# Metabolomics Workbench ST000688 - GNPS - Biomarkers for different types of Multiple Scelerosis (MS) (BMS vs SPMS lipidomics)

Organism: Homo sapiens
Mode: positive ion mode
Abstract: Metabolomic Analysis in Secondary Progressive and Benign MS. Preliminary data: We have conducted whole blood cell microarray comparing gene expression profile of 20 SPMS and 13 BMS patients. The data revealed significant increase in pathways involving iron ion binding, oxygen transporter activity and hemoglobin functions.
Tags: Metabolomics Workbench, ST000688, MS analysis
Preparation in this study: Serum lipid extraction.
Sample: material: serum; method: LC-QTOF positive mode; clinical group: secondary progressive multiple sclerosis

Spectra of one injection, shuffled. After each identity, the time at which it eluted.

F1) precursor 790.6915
strong (>30%): 790.6915 [precursor]
medium (5-30%): 491.4082 [C31H55O4+] 493.4240 [C31H57O4+] 495.4398 [C31H59O4+] 517.4235 [C33H57O4+] 519.4399 [C33H59O4+] 545.4548 [C35H61O4+] 573.4877 [C37H65O4+] 575.5017 [C37H67O4+]
weak (<5%): 183.1728 184.0726 237.2205 243.2101 257.2065 261.2198 [C18H29O+] 263.2388 311.2586 313.2738 [C19H37O3+] 337.2728 339.2890 508.5080 [C33H66NO2+] 521.4571 [C33H61O4+] 523.4662 526.5259 533.4597 547.4725 [C35H63O4+] 549.4824 577.5195 601.5145 603.5344 [C39H71O4+ (loss of C10H21NO2)] 731.5013 731.5927 755.6511 [C49H87O5+ (loss of H2O + NH3)] 772.7582 773.6669 [C49H89O6+ (loss of NH3)] 788.1472
What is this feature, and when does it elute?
[M+NH4]+ of TG 46:3, C49H88O6 (rule-based lipid annotation). Observed at 9.7 min.

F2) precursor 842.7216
strong (>30%): 547.4718 [C35H63O4+] 842.7226 [precursor]
medium (5-30%): 545.4561 [C35H61O4+] 571.4717 [C37H63O4+] 573.4879 [C37H65O4+] 597.4871 [C39H65O4+] 599.5018 [C39H67O4+] 825.6961 [C53H93O6+ (loss of NH3)]
weak (<5%): 243.2101 261.2207 [C18H29O+] 263.2366 285.2423 311.2576 [C19H35O3+] 317.2464 337.2736 543.4401 [C35H59O4+] 549.4864 569.4537 575.5034 601.5172 807.6859 [C53H91O5+ (loss of H2O + NH3)]
What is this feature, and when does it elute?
Lipid: TG 50:5 (C53H92O6, [M+NH4]+). Observed at 9.7 min.

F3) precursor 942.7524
strong (>30%): 623.5023 [C41H67O4+] 942.7516 [precursor]
medium (5-30%): 339.2892 [C21H39O3+] 597.4861 [C39H65O4+] 621.4870 [C41H65O4+] 643.4712 [C43H63O4+] 925.7278 [C61H97O6+ (loss of NH3)]
weak (<5%): 131.0852 201.1633 [C15H21+] 267.2103 [C20H27+] 269.2259 285.2210 [C20H29O+] 337.2737 [C21H37O3+] 359.2578 625.5167 645.4869 [C43H65O4+] 647.5026 939.7126
Identity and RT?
triacylglycerol; TG 58:11; C61H96O6; [M+NH4]+. Sum composition; the individual chains are not resolved. Observed at 9.8 min.

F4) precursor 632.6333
strong (>30%): 264.2681 [C18H34N+] 632.6316 [precursor]
medium (5-30%): 252.2679 [C17H34N+] 282.2787 [C18H36NO+] 614.6223 [C42H80NO+ (loss of H2O)]
weak (<5%): 368.3879 602.6219 [C41H80NO+ (loss of CH2O)]
Identity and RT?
Ion formula C42H82NO2+; adduct and structure open. Likely class: Sphingolipids. Estimated probability 1.00. Observed at 8.9 min.

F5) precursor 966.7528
strong (>30%): 966.7526 [precursor]
medium (5-30%): 621.4861 [C41H65O4+] 645.4856 [C43H65O4+] 647.5018 [C43H67O4+]
weak (<5%): 201.1634 [C15H21+] 203.1783 [C15H23+] 267.2096 [C20H27+] 285.2200 [C20H29O+] 311.2358 [C22H31O+] 337.2729 [C21H37O3+] 361.2728 [C23H37O3+] 385.2727 [C25H37O3+] 619.4720 [C41H63O4+] 669.4863 [C45H65O4+] 671.4991 [C45H67O4+] 921.6914 [C61H93O6+ (loss of C2H7N)] 949.7249 [C63H97O6+ (loss of NH3)] 963.6577
Annotation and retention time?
[M+NH4]+ of TG 60:13, C63H96O6 (rule-based lipid annotation). Observed at 9.7 min.

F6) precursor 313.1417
strong (>30%): 91.0546 [C7H7+] 149.0229 [C8H5O3+ (loss of C11H16O)]
medium (5-30%): 205.0852 [C12H13O3+ (loss of C7H8O)] 210.9278 313.1415 [precursor]
weak (<5%): 57.0720 121.0268 239.0737 253.2139
Which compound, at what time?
Ion formula C19H21O4+; adduct and structure open. Likely class: Benzene and substituted derivatives. Possibly formed in the source. Estimated probability 1.00. Observed at 9.2 min.

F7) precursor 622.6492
strong (>30%): 604.6358 [C41H82NO+ (loss of H2O)] 622.6476 [precursor]
medium (5-30%): 268.2982 [C18H38N+] 282.3147 [C19H40N+]
weak (<5%): 282.2772 286.3125 300.3245 [C19H42NO+] 321.2804 325.3043 340.3579 [C22H46NO+] 354.3704 [C23H48NO+] 605.5737 605.6285 620.6235
What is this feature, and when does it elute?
Ion C41H84NO2+, likely [M+H]+ of C41H83NO2; structure open. Estimated probability 0.98. Observed at 9.1 min.
Possible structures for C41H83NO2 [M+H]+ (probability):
- 0.11 CCCCCCCCCCCCCCCCCCCCCCC(=O)NC(C)C(O)CCCCCCCCCCCCCCC (in silico)
- 0.89 not listed

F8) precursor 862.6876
strong (>30%): 862.6884 [precursor]
medium (5-30%): 543.4401 [C35H59O4+] 563.4650 [C35H63O5+]
weak (<5%): 257.2112 [C15H29O3+] 267.2088 [C20H27+] 285.2192 [C20H29O+] 337.2722 [C21H37O3+] 517.4231 [C33H57O4+] 541.4244 [C35H57O4+] 549.4855 [C35H65O4+] 565.4214 [C37H57O4+] 565.4803 [C35H65O5+] 567.4410 [C37H59O4+] 575.5018 [C37H67O4+] 577.5199 [C37H69O4+] 589.4807 [C37H65O5+] 591.4966 [C37H67O5+] 595.4711 [C39H63O4+] 597.4845 [C39H65O4+] 599.5029 [C39H67O4+] 603.5343 [C39H71O4+] 621.4854 [C41H65O4+] 623.5027 [C41H67O4+] 645.4873 [C43H65O4+] 647.5021 [C43H67O4+] 743.6167 745.4810 780.5516 785.6686 [C50H89O6+ (loss of C5H3N)] 802.5578 803.6804 [C53H89NO4+•] 804.5494 827.7161 844.7662 845.6631 [C55H89O6+ (loss of NH3)] 845.7231
Annotation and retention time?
[M+NH4]+ of TG 52:9, C55H88O6 (rule-based lipid annotation). Observed at 9.3 min.

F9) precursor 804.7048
strong (>30%): 522.5224 [C34H68NO2+] 540.5337 [C34H70NO3+] 786.7675 804.6998 [precursor]
medium (5-30%): 184.0726 266.2855 [C18H36N+] 284.2942 [C18H38NO+] 504.5149 [C34H66NO+] 505.4222 [C32H57O4+] 507.4386 [C32H59O4+] 509.4555 [C32H61O4+] 519.4367 [C33H59O4+] 521.4572 [C33H61O4+] 533.4534 [C34H61O4+] 545.4540 [C35H61O4+] 547.4686 [C35H63O4+] 548.5359 [C36H70NO2+] 550.5493 559.4708 [C36H63O4+] 561.4832 566.5469 [C36H72NO3+] 587.5027 [C38H67O4+] 603.5353 [C39H71O4+] 621.4805 745.4733
weak (<5%): 256.2629 302.3029 311.2574 467.4067 495.4403 523.4723 [C33H63O4+] 531.4406 [C34H59O4+] 549.4865 575.5014 [C37H67O4+] 744.4633 744.6281
Which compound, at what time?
Ion formula C50H94NO6+; adduct and structure open. Likely class: Glycerolipids. Estimated probability 0.98. Observed at 9.8 min.

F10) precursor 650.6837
strong (>30%): 650.6788 [precursor]
medium (5-30%): 282.3150 [C19H40N+] 296.3320 [C20H42N+] 368.3876 [C24H50NO+] 632.6679 [C43H86NO+ (loss of H2O)]
weak (<5%): 81.0750 83.0843 264.2690 [C18H34N+] 268.3001 [C18H38N+] 282.2766 286.3105 [C18H40NO+] 300.3253 [C19H42NO+] 354.3722 382.4010 614.6009 632.6280 633.6541 [C43H85O2+ (loss of NH3)]
Annotation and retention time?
Ion C43H88NO2+, likely [M+H]+ of C43H87NO2; structure open. Likely class: Sphingolipids. Estimated probability 0.94. Observed at 9.4 min.
Possible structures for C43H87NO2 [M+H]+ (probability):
- 0.08 CCCCCCCCCCCCCCCCCCCCCCCC(=O)NC(CC)C(O)CCCCCCCCCCCCCCC (in silico)
- 0.07 CCCCCCCCCCCCCCCCCCCCCCCC(=O)NC(C)C(O)CCCCCCCCCCCCCCCC (in silico)
- 0.85 not listed

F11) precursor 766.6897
strong (>30%): 493.4237 [C31H57O4+] 521.4553 [C33H61O4+] 549.4872 [C35H65O4+] 766.6900 [precursor]
medium (5-30%): 467.4087 [C29H55O4+] 495.4401 [C31H59O4+] 577.5173 [C37H69O4+ (loss of C10H23NO2)]
weak (<5%): 183.1730 184.0719 211.2047 265.2527 507.4402 509.4565 523.4714 [C33H63O4+] 535.4678 551.5050 749.6593
Identity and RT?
triacylglycerol; TG 44:1; C47H88O6; [M+NH4]+. Observed at 9.8 min.

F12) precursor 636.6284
strong (>30%): 264.2679 [C18H34N+] 618.6167 [C41H80NO2+ (loss of H2O)]
medium (5-30%): 250.2516 [C17H32N+] 282.2783 [C18H36NO+] 600.6066 [C41H78NO+ (loss of 2 H2O)] 636.6266 [precursor]
weak (<5%): 252.2674 588.6053
Identity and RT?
Fragments are those of a ceramide. Mass fits Cer 18:1;O2/23:0, C41H81NO3, as [M+H]+. Observed at 8.7 min.

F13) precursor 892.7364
strong (>30%): 573.4886 [C37H65O4+] 892.7367 [precursor]
medium (5-30%): 571.4726 [C37H63O4+] 595.4724 [C39H63O4+] 621.4887 [C41H65O4+] 875.7132 [C57H95O6+ (loss of NH3)]
weak (<5%): 201.1638 267.2110 [C20H27+] 285.2215 [C20H29O+] 311.2580 [C19H35O3+] 337.2742 [C21H37O3+] 547.4731 [C35H63O4+] 593.4572 597.4876 [C39H65O4+] 599.5027 619.4714 623.5051 857.7064 889.8646
What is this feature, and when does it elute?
[M+NH4]+ of TG 54:8, C57H94O6 (rule-based lipid annotation). Observed at 9.8 min.

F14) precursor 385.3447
strong (>30%): 367.3343 [C27H43+ (loss of H2O)] 385.3457 [precursor]
medium (5-30%): 121.0994 133.1004 [C10H13+] 135.1163 [C10H15+] 145.0999 [C11H13+] 147.1156 [C11H15+] 149.1325 [C11H17+] 161.1324 [C12H17+] 175.1437 187.1461 189.1620 257.2238
weak (<5%): 67.0637 81.0693 [C6H9+] 83.0866 [C6H11+] 88.1162 95.0865 [C7H11+] 109.1011 [C8H13+] 123.1167 [C9H15+] 137.1290 159.1159 [C12H15+] 163.1493 173.1324 [C13H17+] 177.1621 201.1656 203.1730 215.1824 229.1940 [C17H25+ (loss of C10H20O)] 241.1934 [C18H25+ (loss of C9H20O)] 255.2051 283.2514 302.1438 313.2889 [C23H37+ (loss of C4H8O)] 367.2936 368.2743
What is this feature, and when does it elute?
Ion formula C27H45O+; adduct and structure open. Estimated probability 0.99. Observed at 8.9 min.
Possible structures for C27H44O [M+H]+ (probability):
- 0.10 CC(CO)CCCC(C)C1CCC2C3=CC=C4CCCCC4(C)C3CCC21C
- 0.08 CC(C)C(=O)CCC(C)C1CCC2C3CCC4CC=CCC4(C)C3CCC12C
- 0.03 CC(C)CCCC(C)C1CC(=O)C2C3CC=C4CCCCC4(C)C3CCC12C
- 0.79 not listed

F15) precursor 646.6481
strong (>30%): 646.6484 [precursor]
medium (5-30%): 264.2676 [C18H34N+] 278.2826 [C19H36N+] 628.6381 [C43H82NO+ (loss of H2O)]
weak (<5%): 252.2680 [C17H34N+] 266.2838 [C18H36N+] 282.2777 [C18H36NO+] 292.2981 [C20H38N+] 296.2935 [C19H38NO+] 310.3109 382.4042 [C25H52NO+] 616.6381 [C42H82NO+ (loss of CH2O)] 644.5692
Identity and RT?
Level 3: Cer 43:1;O2 | C43H85NO3 | [M+H-H2O]+. Observed at 9.1 min.
